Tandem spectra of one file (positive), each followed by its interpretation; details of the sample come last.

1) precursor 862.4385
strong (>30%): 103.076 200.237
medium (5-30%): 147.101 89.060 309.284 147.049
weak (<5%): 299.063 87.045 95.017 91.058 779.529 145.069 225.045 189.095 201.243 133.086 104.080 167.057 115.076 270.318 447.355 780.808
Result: No annotation. Elutes at 10.7 min.

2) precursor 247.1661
strong (>30%): 124.087 [C6H10N3+ (loss of C6H9N3)]
medium (5-30%): 237.893 232.888 236.896 118.968 242.876 120.965 231.890 125.091 214.880 241.875 155.974
weak (<5%): 119.959 117.960 213.879 247.166 [C12H19N6+ precursor] 114.092 148.087 116.972 244.889 230.890 165.113
Result: Ion formula C12H19N6+; adduct and structure open. Estimated probability 0.97. Elutes at 10.9 min.

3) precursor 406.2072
strong (>30%): 389.180 [C18H29O9+ (loss of NH3)] 155.070 173.083
medium (5-30%): 390.184 217.107 [C10H17O5+ (loss of C8H15NO4)] 111.046 [C6H7O2+] 261.137 156.076 336.810 338.808
weak (<5%): 345.155 337.810 334.810 83.050 264.878 129.056 129.092 127.076 236.881 226.895 312.825 306.814
Result: Ion formula C18H32NO9+; adduct and structure open. Estimated probability 0.99. Elutes at 11.1 min.

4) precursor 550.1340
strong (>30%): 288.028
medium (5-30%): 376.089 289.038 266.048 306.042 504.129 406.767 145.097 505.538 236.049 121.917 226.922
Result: No annotation. Elutes at 11.5 min.

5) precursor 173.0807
strong (>30%): 173.081 155.070 111.044 [C6H7O2+ (loss of C2H6O2)] 148.977 129.055 [C6H9O3+ (loss of C2H4O)]
medium (5-30%): 101.060 [C5H9O2+ (loss of C3H4O2)] 83.050 [C5H7O+ (loss of C3H6O3)] 114.091 130.966 149.940 125.963 107.951 149.979 156.074 87.045 [C4H7O2+ (loss of C4H6O2)] 90.904 127.075 [C7H11O2+ (loss of CH2O2)] 149.963
weak (<5%): 150.016 89.941 151.938 131.932
Result: Ion formula C8H13O4+; adduct and structure open. Possibly formed in the source. Estimated probability 0.99. Elutes at 11.6 min.

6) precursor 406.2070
strong (>30%): 155.070 389.180 [C18H29O9+ (loss of NH3)] 173.083
medium (5-30%): 217.111 [C13H15NO2+•] 390.189 [C18H30O9+•] 111.045 [C6H7O2+] 237.903
weak (<5%): 129.092 [C7H13O2+] 402.945 160.849 163.039 [C9H7O3+] 202.947 173.981
Result: Ion formula C18H32NO9+; adduct and structure open. Likely class: Carboxylic acids and derivatives. Estimated probability 0.99. Elutes at 11.9 min.

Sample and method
Source: Homo sapiens
Acquired on: Q Exactive
Preparation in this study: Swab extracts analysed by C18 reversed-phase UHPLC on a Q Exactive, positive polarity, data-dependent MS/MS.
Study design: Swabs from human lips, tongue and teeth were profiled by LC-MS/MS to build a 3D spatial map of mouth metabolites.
Material: mouth swab
Method: C18 RP-UHPLC, Q Exactive, positive mode
Project: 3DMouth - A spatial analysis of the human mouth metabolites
